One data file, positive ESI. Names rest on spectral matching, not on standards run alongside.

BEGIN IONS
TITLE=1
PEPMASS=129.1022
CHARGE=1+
56.0495 6 C3H6N+ loss of C3H7NO
58.0651 26 C3H8N+ loss of C3H5NO
59.0603 13 C2H7N2+ loss of C4H6O
68.0494 4 C4H6N+ loss of C2H7NO
70.0650 5 C4H8N+ loss of C2H5NO
72.0445 4
83.0605 10 C4H7N2+ loss of C2H6O
84.0443 4 C4H6NO+ loss of C2H7N
85.0760 7 C4H9N2+ loss of C2H4O
86.0599 9 C4H8NO+ loss of C2H5N
87.0917 46 C4H11N2+ loss of C2H2O
101.1074 100 C5H13N2+ loss of CO
111.0916 10 C6H11N2+ loss of H2O
112.0758 9 C6H10NO+ loss of NH3
120.0642 5
129.1024 80 C6H13N2O+ (precursor)
END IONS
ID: Ion C6H13N2O+, likely [M+H]+ of C6H12N2O; structure open. Estimated probability 0.97. Retention time: 504 s. Collision energy 35.
Possible structures for C6H12N2O [M+H]+ (probability): 4-methylpiperazine-1-carbaldehyde, CN1CCN(C=O)CC1 (35%); 1-Acetylpiperazine, CC(=O)N1CCNCC1 (4%); none of these (61%)

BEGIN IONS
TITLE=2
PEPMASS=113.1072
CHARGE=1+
56.0494 3 C3H6N+ loss of C3H7N
58.0651 1 C3H8N+ loss of C3H5N
68.0495 1
69.0446 3
70.0650 3 C4H8N+ loss of C2H5N
71.0603 1
84.0681 1
84.0807 5 C5H10N+ loss of CH3N
85.0760 1
95.0602 1
98.0839 1
113.1073 100 C6H13N2+ (precursor)
END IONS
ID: Level 3: C6H12N2 | [M+H]+ | 1,4-Diazabicyclo[2.2.2]octane or isomer | C1CN2CCN1CC2. Compound class: Organoheterocyclic compounds > Diazinanes. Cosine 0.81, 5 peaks. Retention time: 505 s. Collision energy 35.

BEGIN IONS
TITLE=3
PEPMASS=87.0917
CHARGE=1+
59.0603 5 C2H7N2+ loss of C2H4
70.0286 3
70.0650 8 C4H8N+ loss of NH3
84.8983 2
87.0916 100 C4H11N2+ (precursor)
END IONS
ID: Ion C4H11N2+, likely [M+H]+ of C4H10N2; structure open. Estimated probability 0.97. Retention time: 505 s. Collision energy 35.
Possible structures for C4H10N2 [M+H]+ (probability): Piperazine, C1CNCCN1 (30%); none of these (70%)

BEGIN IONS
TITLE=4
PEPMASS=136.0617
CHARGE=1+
67.0290 1 C3H3N2+ loss of C2H3N3
92.0242 3 C4H2N3+ loss of CH4N2
94.0398 4 C4H4N3+ loss of CH2N2
109.0508 2 C4H5N4+ loss of HCN
112.0505 1
119.0352 20 C5H3N4+ loss of NH3
136.0617 100 C5H6N5+ (precursor)
END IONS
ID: Adenine, C5H5N5, [M+H]+, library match (level 2). SMILES Nc1ncnc2[nH]cnc12. Belongs to Organoheterocyclic compounds / Imidazopyrimidines. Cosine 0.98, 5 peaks. Retention time: 506 s. Collision energy 35.

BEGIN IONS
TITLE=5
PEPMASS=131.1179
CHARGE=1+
56.0494 3 C3H6N+ loss of C3H9NO
57.0699 1
58.0651 2 C3H8N+ loss of C3H7NO
70.0651 9 C4H8N+ loss of C2H7NO
72.0444 1
72.0809 1
75.1027 1
84.0682 2
84.0808 4 C5H10N+ loss of CH5NO
85.0763 1
86.0600 3
87.0917 2
88.0043 1
88.0757 17 C4H10NO+ loss of C2H5N
100.0757 1
113.0708 2
113.1073 3 C6H13N2+ loss of H2O
114.0548 1
115.9641 1
129.1023 3
131.1180 100 C6H15N2O+ (precursor)
END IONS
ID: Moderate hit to 1-Piperazineethanol, OCCN1CCNCC1; C6H14N2O as [M+H]+. The formula is firmer than the structure. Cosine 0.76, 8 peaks. Retention time: 506 s. Collision energy 35.

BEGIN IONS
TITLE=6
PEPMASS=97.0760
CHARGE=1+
56.0494 4 C3H6N+ loss of C2H3N
69.0446 6 C3H5N2+ loss of C2H4
70.0650 12 C4H8N+ loss of HCN
80.0129 2
82.0525 3
97.0759 100 C5H9N2+ (precursor)
END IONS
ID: Composition C5H9N2+; not identified further. Estimated probability 1.00. Retention time: 506 s. Collision energy 35.

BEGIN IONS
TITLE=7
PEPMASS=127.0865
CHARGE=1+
56.0494 21 C3H6N+ loss of C3H5NO
58.0651 4 C3H8N+ loss of C3H3NO
70.0650 7 C4H8N+ loss of C2H3NO
81.0446 3 C4H5N2+ loss of C2H6O
85.0508 3
85.0760 5 C4H9N2+ loss of C2H2O
86.0600 5 C4H8NO+ loss of C2H3N
97.0758 5 C5H9N2+ loss of CH2O
98.0600 7 C5H8NO+ loss of CH3N
99.0553 4 C4H7N2O+ loss of C2H4
99.0915 6 C5H11N2+ loss of CO
109.0759 3 C6H9N2+ loss of H2O
110.0601 4 C6H8NO+ loss of NH3
127.0866 100 C6H11N2O+ (precursor)
END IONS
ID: Composition C6H11N2O+; not identified further. Estimated probability 1.00. Retention time: 507 s. Collision energy 35.

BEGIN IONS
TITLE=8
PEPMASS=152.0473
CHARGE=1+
53.0387 1
58.0651 54 C3H8N+ loss of C3H3KO
59.0729 53
67.0543 2
67.0787 1
75.0307 2
80.0282 2
81.0448 2
91.0541 2
96.9951 3
106.0651 12
107.0606 2
107.0730 12
108.0808 4
110.0602 2
119.8419 2
124.0758 16
134.0602 8
134.0965 3
136.8710 2
152.0476 100 C6H11KNO+ (precursor)
END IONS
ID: Composition C6H11KNO+; not identified further. Another ion of the same compound would help confirm this. Estimated probability 0.98. Retention time: 508 s. Collision energy 35.

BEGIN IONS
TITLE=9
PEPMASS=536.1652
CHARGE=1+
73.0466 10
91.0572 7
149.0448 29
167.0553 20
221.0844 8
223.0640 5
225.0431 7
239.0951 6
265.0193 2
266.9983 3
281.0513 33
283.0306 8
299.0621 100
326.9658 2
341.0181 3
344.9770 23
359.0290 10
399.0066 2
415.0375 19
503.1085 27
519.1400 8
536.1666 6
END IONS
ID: No confident match or formula. Retention time: 508 s. Collision energy 35.

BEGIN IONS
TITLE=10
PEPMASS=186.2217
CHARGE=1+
57.0698 9 C4H9+
59.9314 1
65.9455 1
74.0963 5 C4H12N+
124.1085 1
124.9375 1
128.1436 1 C8H18N+ loss of C4H10
130.1590 20 C8H20N+ loss of C4H8
138.8442 1
145.1124 1
186.2219 100 C12H28N+ (precursor)
END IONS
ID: Composition C12H28N+; not identified further. Likely class: Organonitrogen compounds. Estimated probability 1.00. Retention time: 508 s. Collision energy 35.

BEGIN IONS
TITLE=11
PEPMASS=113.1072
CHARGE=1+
56.0494 3 C3H6N+ loss of C3H7N
58.0650 1 C3H8N+ loss of C3H5N
68.0493 1
69.0446 3
70.0650 3 C4H8N+ loss of C2H5N
71.0603 1
84.0682 1
84.0807 5 C5H10N+ loss of CH3N
113.1072 100 C6H13N2+ (precursor)
END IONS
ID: Neutral formula C6H12N2 ([M+H]+); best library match 1,4-Diazabicyclo[2.2.2]octane, SMILES C1CN2CCN1CC2. Belongs to Diazinanes. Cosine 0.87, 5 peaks. Retention time: 509 s. Collision energy 35.

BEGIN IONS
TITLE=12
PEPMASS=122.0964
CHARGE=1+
53.0386 1 C4H5+ loss of C4H7N
56.0494 3 C3H6N+ loss of C5H6
56.9649 1
57.0335 3
79.0542 7 C6H7+ loss of C2H5N
80.9478 1
81.0447 1
81.0698 2 C6H9+ loss of C2H3N
94.0653 1 C6H8N+ loss of C2H4
95.0492 1
104.0706 4
105.0450 1
106.0652 2 C7H8N+ loss of CH4
107.0730 4 C7H9N+•
122.0966 100 C8H12N+ (precursor)
END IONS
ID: Ion C8H12N+, likely [M+H]+ of C8H11N; structure open. Likely class: Pyridines and derivatives. Estimated probability 0.97. Retention time: 509 s. Collision energy 35.
Possible structures for C8H11N [M+H]+ (probability): 2,4,6-Trimethylpyridine, Cc1cc(C)nc(C)c1 (41%); 2,3,6-trimethylpyridine, Cc1ccc(C)c(C)n1 (6%); none of these (53%)

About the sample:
Species: Homo sapiens
MS platform: Thermo Orbitrap Fusion Lumos Tribrid
Study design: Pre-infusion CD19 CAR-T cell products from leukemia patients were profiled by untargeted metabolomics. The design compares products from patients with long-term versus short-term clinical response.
Clinical group: leukemia
Material: pre-infusion CD19 CAR-T cells
Method: HILIC positive mode
This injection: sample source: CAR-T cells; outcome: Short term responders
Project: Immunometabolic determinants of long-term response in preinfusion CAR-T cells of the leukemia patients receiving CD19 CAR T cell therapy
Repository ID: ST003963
